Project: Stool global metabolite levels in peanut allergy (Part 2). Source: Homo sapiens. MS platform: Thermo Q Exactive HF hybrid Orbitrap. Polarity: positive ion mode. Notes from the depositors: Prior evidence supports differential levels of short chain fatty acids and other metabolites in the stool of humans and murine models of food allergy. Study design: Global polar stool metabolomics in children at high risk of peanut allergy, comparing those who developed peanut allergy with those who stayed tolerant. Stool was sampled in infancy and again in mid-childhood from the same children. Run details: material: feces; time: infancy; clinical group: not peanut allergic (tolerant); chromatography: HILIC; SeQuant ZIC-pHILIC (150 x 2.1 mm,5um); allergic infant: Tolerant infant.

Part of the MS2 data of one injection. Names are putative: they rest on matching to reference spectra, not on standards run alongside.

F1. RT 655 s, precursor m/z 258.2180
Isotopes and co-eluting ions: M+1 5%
strong, 10-100%: [258.218 [precursor] 86.097 [C5H12N+] 103.123 [C5H15N2+] 128.107 [C7H14NO+]]
weak, 0-10%: [69.071 [C5H9+] 156.102 [C8H14NO2+] 104.107 [C5H14NO+] 240.207]
-> Likely formula C13H27N3O2 ([M+H]+, ion C13H28N3O2+). Likely class: Carboxylic acids and derivatives.
Possible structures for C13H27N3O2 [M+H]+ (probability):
- CC(=O)NC(CC(C)C)C(=O)NCCCCCN (in silico): 10%
- CCC(C)C(NC(C)=O)C(=O)NCCCCCN (in silico): 8%
- not listed: 82%

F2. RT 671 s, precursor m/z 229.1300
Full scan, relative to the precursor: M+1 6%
strong, 10-100%: [229.130 [precursor] 70.066 [C4H8N+] 114.067 [C4H8N3O+] 116.071 [C5H10NO2+] 166.098 [C8H12N3O+ (loss of CH5NO2)]]
weak, 0-10%: [212.103 [C9H14N3O3+ (loss of NH3)] 184.108 [C8H14N3O2+ (loss of CH3NO)] 211.119 [C9H15N4O2+ (loss of H2O)] 84.082 98.097]
-> Tentative: N(delta)-(5-Methyl-4-oxo-2-imidazolin-2-yl)ornithine (C9H16N4O3, [M+H]+), CC1N=C(NCCCC(N)C(=O)O)NC1=O, or a close isomer. Ambiguous: Cc1[nH]c(NCCCC(N)C(=O)O)nc1O fits too. Class: Organic acids and derivatives / Carboxylic acids and derivatives.

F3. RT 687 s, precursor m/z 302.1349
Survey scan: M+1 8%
strong, 10-100%: [302.135 [precursor] 110.072 [C5H8N3+] 256.129 [C11H18N3O4+ (loss of CH2O2)]]
weak, 0-10%: [83.061 [C4H7N2+] 95.061 [C5H7N2+] 93.045 [C5H5N2+] 284.124 [C12H18N3O5+ (loss of H2O)] 81.034 [C5H5O+] 82.053 258.145 [C11H20N3O4+ (loss of CO2)] 170.068 56.050 [C3H6N+] 156.077 [C6H10N3O2+] 241.118 [C11H17N2O4+ (loss of CH3NO2)] 68.050 [C4H6N+] 69.034 [C4H5O+] 81.046 [C4H5N2+] 238.120 [C11H16N3O3+ (loss of CH2O2 + H2O)] 77.941 112.087]
-> Likely formula C12H19N3O6 ([M+H]+, ion C12H20N3O6+). Likely class: Carboxylic acids and derivatives.

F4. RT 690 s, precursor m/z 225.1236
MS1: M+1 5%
strong, 10-100%: [84.081 [C5H10N+] 130.086 [C6H12NO2+ (loss of C5H5NO)] 225.123 [precursor] 96.045 [C5H6NO+]]
weak, 0-10%: [56.050 [C3H6N+] 67.055 [C5H7+] 180.102]
-> Ion formula C11H17N2O3+; adduct and structure open. Likely class: Carboxylic acids and derivatives.
Possible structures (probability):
- 2-amino-6-(3-hydroxypyridin-1-ium-1-yl)hexanoic acid, NC(CCCC[n+]1cccc(O)c1)C(=O)O as [M]+: 30%
- NC(CCCCn1ccc(=O)cc1)C(=O)O as [M+H]+ (in silico): 4%
- not listed: 66%

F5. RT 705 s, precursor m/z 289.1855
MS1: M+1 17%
strong, 10-100%: [84.081 [C5H10N+] 289.187 [precursor] 129.102 [C6H13N2O+]]
weak, 0-10%: [200.139 [C9H18N3O2+ (loss of C3H7NO2)] 101.108 [C5H13N2+] 56.050 [C3H6N+] 157.081 156.077 [C6H10N3O2+] 272.161 183.113 218.150 155.118 110.072 147.113 182.130]
-> Likely formula C12H24N4O4 ([M+H]+, ion C12H25N4O4+).
Possible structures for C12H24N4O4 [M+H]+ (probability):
- alanylalanyllysine, CC(N)C(=O)NC(C)C(=O)NC(CCCCN)C(=O)O: 42%
- not listed: 58%

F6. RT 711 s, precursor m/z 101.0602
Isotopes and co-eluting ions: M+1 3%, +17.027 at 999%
strong, 10-100%: [55.055 [C4H7+ (loss of CH2O2)] 101.060 [precursor] 59.050 [C3H7O+ (loss of C2H2O)] 83.050 [C5H7O+ (loss of H2O)]]
weak, 0-10%: [53.040 57.054]
-> Likely formula C5H8O2 ([M+H]+, ion C5H9O2+).
Possible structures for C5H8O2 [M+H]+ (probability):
- 5-valerolactone, O=C1CCCCO1: 44%
- Gamma-Valerolactone, CC1CCC(=O)O1: 5%
- not listed: 51%

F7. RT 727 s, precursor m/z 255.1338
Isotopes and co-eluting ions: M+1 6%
strong, 10-100%: [84.081 [C5H10N+] 255.134 [precursor] 130.086 [C6H12NO2+] 126.055 [C6H8NO2+] 108.045 [C6H6NO+]]
weak, 0-10%: [56.050 [C3H6N+] 67.055 [C5H7+]]
-> Ion formula C12H19N2O4+; adduct and structure open. Likely class: Carboxylic acids and derivatives.

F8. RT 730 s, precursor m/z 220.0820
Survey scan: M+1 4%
strong, 10-100%: [220.082 [precursor] 160.061 [C6H10NO4+ (loss of C2H4O2)] 174.076 [C7H12NO4+ (loss of CH2O2)] 68.050 [C4H6N+] 184.060 [C8H10NO4+ (loss of 2 H2O)] 84.045 [C4H6NO+] 142.050 [C6H8NO3+ (loss of C2H6O3)] 114.055 [C5H8NO2+] 96.045 [C5H6NO+] 156.066 [C7H10NO3+ (loss of CH2O2 + H2O)]]
weak, 0-10%: [138.056 [C7H8NO2+ (loss of CH6O4)] 202.072 [C8H12NO5+ (loss of H2O)] 85.029 [C4H5O2+] 88.040 [C3H6NO2+] 177.062 90.056 [C3H8NO2+] 149.065 107.878 77.945 58.936 99.013 85.958 160.906]
-> Likely formula C8H13NO6 ([M+H]+, ion C8H14NO6+). Likely class: Carboxylic acids and derivatives.
Possible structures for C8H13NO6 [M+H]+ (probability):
- 2-(2-carboxyethylamino)pentanedioic acid, O=C(O)CCNC(CCC(=O)O)C(=O)O: 18%
- 2-(1-carboxyethylamino)pentanedioic acid, CC(NC(CCC(=O)O)C(=O)O)C(=O)O: 7%
- CC(=O)NC1C(=O)OC(CO)C(O)C1O: 3%
- not listed: 72%

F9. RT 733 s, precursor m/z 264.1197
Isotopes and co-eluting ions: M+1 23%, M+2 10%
strong, 10-100%: [264.119 [precursor] 132.077 [C4H10N3O2+] 90.056 [C3H8NO2+]]
weak, 0-10%: [73.029 [C3H5O2+]]
-> Likely formula C9H17N3O6 ([M+H]+, ion C9H18N3O6+). Likely class: Carboxylic acids and derivatives.
Possible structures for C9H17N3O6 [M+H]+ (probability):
- Creatine riboside, CN(CC(=O)O)C(N)=NC1OC(CO)C(O)C1O: 35%
- CN(CC(=O)OC1OCC(O)C(O)C1O)C(=N)N (in silico): 3%
- not listed: 62%

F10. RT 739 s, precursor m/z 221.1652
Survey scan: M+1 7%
strong, 10-100%: [221.165 [precursor] 86.097 [C5H12N+] 91.055 [C7H7+] 204.139 [C13H18NO+ (loss of NH3)]]
weak, 0-10%: [103.123 [C5H15N2+] 120.081 [C8H10N+] 69.071 [C5H9+] 148.076 74.989 126.025 135.117]
-> Likely formula C13H20N2O ([M+H]+, ion C13H21N2O+). Likely class: Benzene and substituted derivatives.
Possible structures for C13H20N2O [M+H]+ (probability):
- N-(5-aminopentyl)-2-phenylacetamide, NCCCCCNC(=O)Cc1ccccc1 (in silico): 23%
- not listed: 77%

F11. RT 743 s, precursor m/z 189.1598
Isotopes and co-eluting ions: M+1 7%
strong, 10-100%: [189.160 [precursor] 86.097 [C5H12N+]]
weak, 0-10%: [171.149 [C9H19N2O+ (loss of H2O)] 128.107 [C7H14NO+ (loss of C2H7NO)] 130.122 [C7H16NO+ (loss of C2H5NO)] 112.113 [C7H14N+ (loss of C2H7NO2)] 84.082 [C5H10N+] 69.071 [C5H9+] 114.091 [C6H12NO+ (loss of C3H9NO)] 132.148 72.045 [C3H6NO+] 129.102 77.943 72.081 [C4H10N+] 79.073 154.133 79.017 60.045 [C2H6NO+] 154.151 107.882 148.098 79.085 159.064 79.080 79.103 68.056 70.066 [C4H8N+]]
-> Level 3: related to the [M+H]+ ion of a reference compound, CC(=O)NCCCCCNC(C)CO, with -CH2 (-14.0157 Da). That gives C9H20N2O2 ([M+H]+). Reads as one CH2 fewer (demethylated form or lower homolog). The formula is firmer than the structure.

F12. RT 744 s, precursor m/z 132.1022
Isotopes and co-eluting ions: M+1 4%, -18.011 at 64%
strong, 10-100%: [86.097 [C5H12N+ (loss of CH2O2)] 132.102 [precursor] 96.081 [C6H10N+ (loss of 2 H2O)] 114.092 [C6H12NO+ (loss of H2O)]]
weak, 0-10%: [78.969 78.909 115.076 [C6H11O2+ (loss of NH3)] 79.093 78.933 78.914]
-> Likely formula C6H13NO2 ([M+H]+, ion C6H14NO2+).

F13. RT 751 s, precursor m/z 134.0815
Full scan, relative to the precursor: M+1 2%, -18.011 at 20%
strong, 10-100%: [98.061 [C5H8NO+ (loss of 2 H2O)] 116.071 [C5H10NO2+ (loss of H2O)] 74.025 [C2H4NO2+ (loss of C3H8O)] 134.081 [precursor] 56.050 [C3H6N+ (loss of C2H6O3)] 88.040 [C3H6NO2+ (loss of C2H6O)] 70.066 [C4H8N+ (loss of CH2O2 + H2O)] 55.019 [C3H3O+ (loss of C2H9NO2)] 117.055 [C5H9O3+ (loss of NH3)] 71.050 [C4H7O+ (loss of CH5NO2)] 99.045 [C5H7O2+ (loss of H2O + NH3)]]
weak, 0-10%: [55.055 77.941 85.877 93.921 103.875]
-> Likely formula C5H11NO3 ([M+H]+, ion C5H12NO3+). Likely class: Carboxylic acids and derivatives.
Possible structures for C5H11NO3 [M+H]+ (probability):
- 5-amino-4-hydroxypentanoic acid, NCC(O)CCC(=O)O: 9%
- 4-amino-5-hydroxypentanoic acid, NC(CO)CCC(=O)O: 5%
- not listed: 86%

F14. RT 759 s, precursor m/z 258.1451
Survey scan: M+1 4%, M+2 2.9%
strong, 10-100%: [258.145 [precursor] 241.118 [C11H17N2O4+ (loss of NH3)] 84.081 [C5H10N+] 84.045 [C4H6NO+] 223.108 [C11H15N2O3+ (loss of H2O + NH3)] 129.103 [C6H13N2O+]]
weak, 0-10%: [195.112 [C10H15N2O2+ (loss of CH5NO2)] 67.055 [C5H7+] 240.135 [C11H18N3O3+ (loss of H2O)] 112.076 [C6H10NO+] 139.050 [C6H7N2O2+] 56.050 [C3H6N+] 83.061 [C4H7N2+] 167.045 222.124 78.914 132.080 167.117 77.950 97.040]
-> Likely formula C11H19N3O4 ([M+H]+, ion C11H20N3O4+). Likely class: Carboxylic acids and derivatives.

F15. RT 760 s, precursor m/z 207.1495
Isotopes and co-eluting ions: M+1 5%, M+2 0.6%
strong, 10-100%: [190.123 [C12H16NO+ (loss of NH3)] 207.149 [precursor] 91.055 [C7H7+] 72.082 [C4H10N+]]
weak, 0-10%: [73.066 [C4H9O+] 120.081 [C8H10N+ (loss of C4H9NO)] 107.882 181.966 78.884 78.911]
-> Likely formula C12H18N2O ([M+H]+, ion C12H19N2O+). Likely class: Benzene and substituted derivatives.
Possible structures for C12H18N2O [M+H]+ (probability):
- N-(4-aminobutyl)-2-phenylacetamide, NCCCCNC(=O)Cc1ccccc1 (in silico): 22%
- not listed: 78%

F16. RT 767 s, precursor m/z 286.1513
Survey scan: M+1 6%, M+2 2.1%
strong, 10-100%: [286.151 [precursor] 227.103 [C10H15N2O4+ (loss of CH5N3)] 84.045 [C4H6NO+]]
weak, 0-10%: [209.092 [C10H13N2O3+ (loss of CH7N3O)] 70.066 [C4H8N+] 181.097 [C9H13N2O2+] 269.125 [C11H17N4O4+ (loss of NH3)] 98.061 [C5H8NO+] 139.050 [C6H7N2O2+] 208.109 [C10H14N3O2+ (loss of CH6N2O2)] 136.075 [C8H10NO+] 138.091 [C8H12NO+] 226.119 [C10H16N3O3+ (loss of CH4N2O)] 155.082 [C7H11N2O2+] 108.081 [C7H10N+] 96.045 [C5H6NO+] 71.050 [C4H7O+] 251.114 [C11H15N4O3+ (loss of H2O + NH3)] 60.057 85.040 [C3H5N2O+] 111.056 [C5H7N2O+] 268.141 [C11H18N5O3+ (loss of H2O)] 227.128 85.056 56.050 132.047 137.071 89.055]
-> Likely formula C11H19N5O4 ([M+H]+, ion C11H20N5O4+). Likely class: Carboxylic acids and derivatives.
Possible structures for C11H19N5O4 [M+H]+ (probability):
- cyclo(L-arginyl-glutamyl), N=C(N)NCCCC1NC(=O)C(CCC(=O)O)NC1=O: 48%
- not listed: 52%

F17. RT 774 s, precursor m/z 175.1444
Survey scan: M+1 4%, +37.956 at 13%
strong, 10-100%: [175.144 [precursor] 114.092 [C6H12NO+ (loss of C2H7NO)] 72.082 [C4H10N+] 60.057 116.107 [C6H14NO+ (loss of C2H5NO)]]
weak, 0-10%: [86.097 [C5H12N+ (loss of C3H7NO2)] 158.117 [C8H16NO2+ (loss of NH3)] 98.097 [C6H12N+ (loss of C2H7NO2)] 87.056 [C3H7N2O+ (loss of C5H12O)] 153.892 72.045 114.055 77.945 107.886 55.055 158.056 78.928 60.045 58.939 69.035]
-> Likely formula C8H18N2O2 ([M+H]+, ion C8H19N2O2+).
Possible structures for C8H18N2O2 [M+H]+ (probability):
- CC(=O)NCCCCNCCO (in silico): 22%
- not listed: 78%

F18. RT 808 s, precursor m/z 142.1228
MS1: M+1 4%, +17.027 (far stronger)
strong, 10-100%: [142.123 [precursor] 86.097 [C5H12N+ (loss of C3H4O)] 69.071 [C5H9+ (loss of C3H7NO)] 86.061 [C4H8NO+ (loss of C4H8)] 74.061 [C3H8NO+ (loss of C5H8)] 57.034 [C3H5O+ (loss of C5H11N)]]
weak, 0-10%: [74.979 107.883]
-> Ion formula C8H16NO+; adduct and structure open.

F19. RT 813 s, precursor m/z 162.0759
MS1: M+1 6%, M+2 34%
strong, 10-100%: [162.076 [precursor] 144.066 [C6H10NO3+ (loss of H2O)] 97.029 [C5H5O2+ (loss of CH7NO2)] 115.039 [C5H7O3+ (loss of CH5NO)] 69.034 [C4H5O+ (loss of C2H7NO3)] 96.045 [C5H6NO+ (loss of CH6O3)] 84.045 [C4H6NO+ (loss of C2H6O3)] 127.039 [C6H7O3+ (loss of H2O + NH3)] 85.029 [C4H5O2+ (loss of C2H7NO2)] 145.049 [C6H9O4+ (loss of NH3)] 72.045 [C3H6NO+ (loss of C3H6O3)] 60.045 [C2H6NO+]]
weak, 0-10%: [85.085 98.061 [C5H8NO+ (loss of CH2O2 + H2O)] 126.055 [C6H8NO2+ (loss of 2 H2O)] 81.034 [C5H5O+ (loss of CH7NO3)] 145.131 74.934 86.097 81.975 87.100 80.050 81.881 84.082]
-> Level 4: C6H12NO4+.

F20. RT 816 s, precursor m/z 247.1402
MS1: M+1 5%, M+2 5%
strong, 10-100%: [247.140 [precursor] 70.066 [C4H8N+] 116.071 [C5H10NO2+] 132.077 [C4H10N3O2+] 133.097 [C5H13N2O2+]]
weak, 0-10%: [159.076 158.093 [C6H12N3O2+ (loss of C3H7NO2)] 115.087 [C5H11N2O+] 229.130 [C9H17N4O3+ (loss of H2O)] 202.118 [C8H16N3O3+ (loss of CH3NO)] 114.067 115.051 [C4H7N2O2+] 69.045 71.050 [C4H7O+] 124.087 72.082 [C4H10N+] 230.113 [C9H16N3O4+ (loss of NH3)]]
-> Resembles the [M+H]+ spectrum of Targinine (CNC(=N)NCCCC(N)C(=O)O, m/z 189.1346); the precursor differs by +C2H2O2. Ion C9H19N4O4+, neutral C9H18N4O4. Treat the relationship as a lead only.

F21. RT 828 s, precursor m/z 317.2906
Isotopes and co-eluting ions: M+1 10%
strong, 10-100%: [159.149 [C8H19N2O+] 86.097 [C5H12N+]]
weak, 0-10%: [142.123 [C8H16NO+] 69.071]
-> Ion formula C16H37N4O2+; adduct and structure open.

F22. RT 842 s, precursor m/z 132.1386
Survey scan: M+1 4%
strong, 10-100%: [132.138 [precursor] 60.082 [C3H10N+ (loss of C4H8O)] 86.097 [C5H12N+ (loss of C2H6O)] 55.055 [C4H7+ (loss of C3H11NO)] 73.066 [C4H9O+ (loss of C3H9N)]]
weak, 0-10%: [121.130 81.935 94.057 77.935 71.933 75.091 81.867 121.076 89.871 95.091]
-> Ion formula C7H18NO+; adduct and structure open.
Possible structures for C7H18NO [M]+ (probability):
- 3-hydroxybutan-2-yl(trimethyl)azanium, CC(O)C(C)[N+](C)(C)C: 8%
- 4-hydroxybutyl(trimethyl)azanium, C[N+](C)(C)CCCCO: 8%
- 2-hydroxybutyl(trimethyl)azanium, CCC(O)C[N+](C)(C)C: 7%
- not listed: 77%
